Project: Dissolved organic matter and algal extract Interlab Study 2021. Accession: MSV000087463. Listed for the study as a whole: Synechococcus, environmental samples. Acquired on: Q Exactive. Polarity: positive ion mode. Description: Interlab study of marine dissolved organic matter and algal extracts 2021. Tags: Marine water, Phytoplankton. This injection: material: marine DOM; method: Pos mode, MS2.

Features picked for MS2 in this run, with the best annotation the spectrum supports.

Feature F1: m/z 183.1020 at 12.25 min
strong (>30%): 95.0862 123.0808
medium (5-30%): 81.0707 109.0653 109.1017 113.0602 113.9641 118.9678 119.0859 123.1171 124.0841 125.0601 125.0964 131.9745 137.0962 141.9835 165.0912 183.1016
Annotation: C10H15O3+; most likely C10H14O3 as [M+H]+. No structure assigned.

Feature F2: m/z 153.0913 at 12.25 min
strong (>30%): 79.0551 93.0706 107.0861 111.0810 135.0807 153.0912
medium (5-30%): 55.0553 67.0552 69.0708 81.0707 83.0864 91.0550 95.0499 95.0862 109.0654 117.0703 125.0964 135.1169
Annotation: Composition C9H13O2+; not identified further.

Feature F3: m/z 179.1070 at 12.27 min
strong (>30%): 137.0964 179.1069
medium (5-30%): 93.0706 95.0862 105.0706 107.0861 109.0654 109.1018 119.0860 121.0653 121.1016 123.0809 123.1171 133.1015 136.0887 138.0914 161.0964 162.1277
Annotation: Composition C11H15O2+; not identified further. Class: Organooxygen compounds.

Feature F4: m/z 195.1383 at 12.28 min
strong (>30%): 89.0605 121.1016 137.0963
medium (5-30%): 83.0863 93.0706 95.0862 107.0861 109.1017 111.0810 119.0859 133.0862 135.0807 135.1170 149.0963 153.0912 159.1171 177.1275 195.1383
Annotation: Composition C12H19O2+; not identified further.

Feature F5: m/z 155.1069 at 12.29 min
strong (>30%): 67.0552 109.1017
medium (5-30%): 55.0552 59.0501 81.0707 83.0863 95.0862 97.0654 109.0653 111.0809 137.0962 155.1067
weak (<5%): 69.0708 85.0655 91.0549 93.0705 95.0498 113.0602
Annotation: C9H15O2+; most likely C9H14O2 as [M+H]+. No structure assigned.

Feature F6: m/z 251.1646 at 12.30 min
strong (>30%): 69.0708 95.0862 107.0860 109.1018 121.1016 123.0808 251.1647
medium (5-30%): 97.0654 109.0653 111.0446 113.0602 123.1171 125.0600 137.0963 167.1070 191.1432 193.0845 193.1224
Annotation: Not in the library, but it fragments like Nootkatone (C=C(C)C1CCC2=CC(=O)CC(C)C2(C)C1) offset by +31.9898 = +O2. 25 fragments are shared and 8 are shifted. That gives C15H22O3 ([M+H]+). Treat the relationship as a lead only.

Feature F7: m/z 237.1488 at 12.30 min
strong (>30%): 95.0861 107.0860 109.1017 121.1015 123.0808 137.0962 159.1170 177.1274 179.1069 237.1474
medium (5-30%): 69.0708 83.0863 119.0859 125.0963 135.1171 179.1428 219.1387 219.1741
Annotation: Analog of Walleminone (C=C1CC(O)C(O)C(C)C(=O)CC2C1CC2(C)C); mass difference -16.0313, -CH4. (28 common, 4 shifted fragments) That gives C14H20O3 ([M+H]+). Treat the relationship as a lead only.

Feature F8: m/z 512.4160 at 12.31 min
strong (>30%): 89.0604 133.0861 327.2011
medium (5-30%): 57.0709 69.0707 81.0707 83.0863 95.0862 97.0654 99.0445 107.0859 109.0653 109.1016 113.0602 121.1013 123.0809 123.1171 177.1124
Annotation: C26H58NO8+; most likely C26H54O8 as [M+NH4]+. No structure assigned. Class: Organooxygen compounds.
Candidates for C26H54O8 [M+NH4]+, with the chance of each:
- Dodecylheptaglycol, CCCCCCCCCCCCOCCOCCOCCOCCOCCOCCOCCO (0.46)
- CCCCCCCC(CCCC)OCCOCCOCCOCCOCCOCCOCCO (0.04)
- not listed (0.50)

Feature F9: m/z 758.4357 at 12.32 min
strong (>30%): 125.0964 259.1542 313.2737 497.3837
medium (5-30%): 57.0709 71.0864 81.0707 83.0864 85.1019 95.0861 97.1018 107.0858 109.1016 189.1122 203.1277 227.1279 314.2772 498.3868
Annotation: C35H68NO14S+; most likely C35H64O14S as [M+NH4]+. No structure assigned. Class: Glycerolipids.

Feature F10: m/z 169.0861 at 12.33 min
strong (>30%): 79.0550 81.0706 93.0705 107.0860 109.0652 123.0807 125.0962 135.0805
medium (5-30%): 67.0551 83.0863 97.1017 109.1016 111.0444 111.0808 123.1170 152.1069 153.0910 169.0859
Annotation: Composition C9H13O3+; not identified further.

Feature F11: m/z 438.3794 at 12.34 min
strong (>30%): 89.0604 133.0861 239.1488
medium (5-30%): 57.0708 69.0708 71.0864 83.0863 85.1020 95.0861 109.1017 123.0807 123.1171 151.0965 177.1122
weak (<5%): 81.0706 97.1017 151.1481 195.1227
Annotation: C23H52NO6+; most likely C23H48O6 as [M+NH4]+. No structure assigned. Class: Organooxygen compounds.
Candidates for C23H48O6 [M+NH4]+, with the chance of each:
- 2-[2-[2-[2-(2-tridecoxyethoxy)ethoxy]ethoxy]ethoxy]ethanol, CCCCCCCCCCCCCOCCOCCOCCOCCOCCO (0.30)
- not listed (0.70)

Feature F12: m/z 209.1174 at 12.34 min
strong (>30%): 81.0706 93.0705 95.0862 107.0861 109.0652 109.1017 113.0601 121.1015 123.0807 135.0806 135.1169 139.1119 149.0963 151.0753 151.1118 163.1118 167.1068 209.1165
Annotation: Composition C12H17O3+; not identified further.

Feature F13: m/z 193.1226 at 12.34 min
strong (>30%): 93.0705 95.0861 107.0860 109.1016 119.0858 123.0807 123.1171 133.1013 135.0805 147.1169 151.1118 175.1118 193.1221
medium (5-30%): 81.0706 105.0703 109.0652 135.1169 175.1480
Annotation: Composition C12H17O2+; not identified further.

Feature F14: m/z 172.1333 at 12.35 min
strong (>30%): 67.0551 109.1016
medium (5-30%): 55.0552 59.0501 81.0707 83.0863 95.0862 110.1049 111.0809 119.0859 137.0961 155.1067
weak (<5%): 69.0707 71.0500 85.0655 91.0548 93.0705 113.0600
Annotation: Composition C9H18NO2+; not identified further.

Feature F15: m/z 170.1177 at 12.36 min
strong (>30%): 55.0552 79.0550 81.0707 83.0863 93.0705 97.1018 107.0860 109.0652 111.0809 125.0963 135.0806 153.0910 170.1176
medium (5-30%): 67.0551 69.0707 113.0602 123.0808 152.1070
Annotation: Composition C9H16NO2+; not identified further.

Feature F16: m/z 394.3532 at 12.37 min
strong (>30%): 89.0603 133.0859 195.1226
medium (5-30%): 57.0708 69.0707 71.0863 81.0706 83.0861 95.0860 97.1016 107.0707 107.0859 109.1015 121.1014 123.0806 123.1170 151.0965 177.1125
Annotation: C21H48NO5+; most likely C21H44O5 as [M+NH4]+. No structure assigned. Class: Organooxygen compounds.
Candidates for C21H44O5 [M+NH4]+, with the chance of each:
- 2-[2-[2-(2-tridecoxyethoxy)ethoxy]ethoxy]ethanol, CCCCCCCCCCCCCOCCOCCOCCOCCO (0.13)
- 2-[2-[2-(2-tridecan-7-yloxyethoxy)ethoxy]ethoxy]ethanol, CCCCCCC(CCCCCC)OCCOCCOCCOCCO (0.06)
- CCCCCCCCCCCC(C)OCCOCCOCCOCCO (in silico) (0.04)
- not listed (0.77)

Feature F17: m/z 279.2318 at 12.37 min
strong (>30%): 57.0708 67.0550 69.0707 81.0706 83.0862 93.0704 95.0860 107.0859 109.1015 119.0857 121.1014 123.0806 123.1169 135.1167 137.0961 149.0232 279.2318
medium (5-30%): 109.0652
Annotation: Composition C18H31O2+; not identified further. May be an in-source fragment.

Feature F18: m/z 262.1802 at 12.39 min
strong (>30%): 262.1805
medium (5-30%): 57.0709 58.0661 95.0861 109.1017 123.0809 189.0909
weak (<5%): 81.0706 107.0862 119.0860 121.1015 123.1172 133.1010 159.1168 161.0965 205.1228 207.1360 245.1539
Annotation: Composition C16H24NO2+; not identified further.

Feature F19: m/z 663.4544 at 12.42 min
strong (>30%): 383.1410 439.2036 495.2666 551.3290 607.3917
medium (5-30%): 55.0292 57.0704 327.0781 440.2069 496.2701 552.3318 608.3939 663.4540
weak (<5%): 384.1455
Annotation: C42H63O4P, seen as [M+H]+. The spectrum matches Tris(2,4-di-tert-butylphenyl)phosphate, CC(C)(C)c1ccc(OP(=O)(Oc2ccc(C(C)(C)C)cc2C(C)(C)C)Oc2ccc(C(C)(C)C)cc2C(C)(C)C)c(C(C)(C)C)c1 (MSI level 2). (Organic acids and derivatives / Organic phosphoric acids and derivatives)

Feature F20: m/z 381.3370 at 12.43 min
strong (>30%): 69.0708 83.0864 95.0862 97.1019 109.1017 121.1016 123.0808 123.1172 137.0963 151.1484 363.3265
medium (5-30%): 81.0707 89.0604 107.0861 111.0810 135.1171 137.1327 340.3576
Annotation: Level 3: related to FA 22:1, with +C2H2O (+42.0106 Da). (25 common, 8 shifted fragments) Ion C24H45O3+, neutral C24H44O3. The link is tentative.

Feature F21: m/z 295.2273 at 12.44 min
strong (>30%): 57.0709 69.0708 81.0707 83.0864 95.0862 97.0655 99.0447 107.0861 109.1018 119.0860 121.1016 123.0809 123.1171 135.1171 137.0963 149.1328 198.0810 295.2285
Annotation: Composition C18H31O3+; not identified further.

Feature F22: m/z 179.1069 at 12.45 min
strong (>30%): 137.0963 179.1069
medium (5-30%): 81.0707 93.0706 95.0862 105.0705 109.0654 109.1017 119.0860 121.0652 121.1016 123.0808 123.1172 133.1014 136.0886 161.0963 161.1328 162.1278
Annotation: Composition C11H15O2+; not identified further. Class: Organooxygen compounds.

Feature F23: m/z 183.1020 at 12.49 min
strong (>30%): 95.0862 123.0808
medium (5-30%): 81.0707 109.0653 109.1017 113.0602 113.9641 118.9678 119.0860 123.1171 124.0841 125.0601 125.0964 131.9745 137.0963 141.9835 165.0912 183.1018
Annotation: C10H15O3+; most likely C10H14O3 as [M+H]+. No structure assigned.

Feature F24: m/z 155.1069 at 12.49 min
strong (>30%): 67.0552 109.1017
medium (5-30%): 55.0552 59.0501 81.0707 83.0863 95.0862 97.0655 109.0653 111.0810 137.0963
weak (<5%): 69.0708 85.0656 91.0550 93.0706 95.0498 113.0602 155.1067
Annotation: C9H15O2+; most likely C9H14O2 as [M+H]+. No structure assigned.

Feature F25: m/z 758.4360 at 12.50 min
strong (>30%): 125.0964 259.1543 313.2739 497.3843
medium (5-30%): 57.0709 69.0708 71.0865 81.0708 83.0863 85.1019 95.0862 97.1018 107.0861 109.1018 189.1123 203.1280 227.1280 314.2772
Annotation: C35H68NO14S+; most likely C35H64O14S as [M+NH4]+. No structure assigned. Class: Glycerolipids.

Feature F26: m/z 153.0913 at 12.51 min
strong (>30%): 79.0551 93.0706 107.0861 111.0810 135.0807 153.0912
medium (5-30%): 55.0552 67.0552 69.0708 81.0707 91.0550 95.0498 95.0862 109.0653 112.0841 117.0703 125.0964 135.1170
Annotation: Composition C9H13O2+; not identified further.

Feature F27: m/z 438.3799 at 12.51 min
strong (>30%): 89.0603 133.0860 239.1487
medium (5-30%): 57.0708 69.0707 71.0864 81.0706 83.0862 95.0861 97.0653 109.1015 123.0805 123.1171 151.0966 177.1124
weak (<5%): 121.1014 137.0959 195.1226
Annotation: C23H52NO6+; most likely C23H48O6 as [M+NH4]+. No structure assigned. Class: Organooxygen compounds.
Candidates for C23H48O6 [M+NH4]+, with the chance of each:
- 2-[2-[2-[2-(2-tridecoxyethoxy)ethoxy]ethoxy]ethoxy]ethanol, CCCCCCCCCCCCCOCCOCCOCCOCCOCCO (0.30)
- not listed (0.70)

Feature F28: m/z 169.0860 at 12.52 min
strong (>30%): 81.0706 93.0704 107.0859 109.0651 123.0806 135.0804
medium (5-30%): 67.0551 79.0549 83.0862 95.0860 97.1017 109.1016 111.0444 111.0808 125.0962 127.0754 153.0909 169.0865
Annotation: Composition C9H13O3+; not identified further.

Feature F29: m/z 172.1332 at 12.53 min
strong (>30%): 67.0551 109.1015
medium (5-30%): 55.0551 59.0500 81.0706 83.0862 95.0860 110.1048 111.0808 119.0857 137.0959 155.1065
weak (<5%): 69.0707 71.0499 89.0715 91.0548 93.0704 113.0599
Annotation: Composition C9H18NO2+; not identified further.
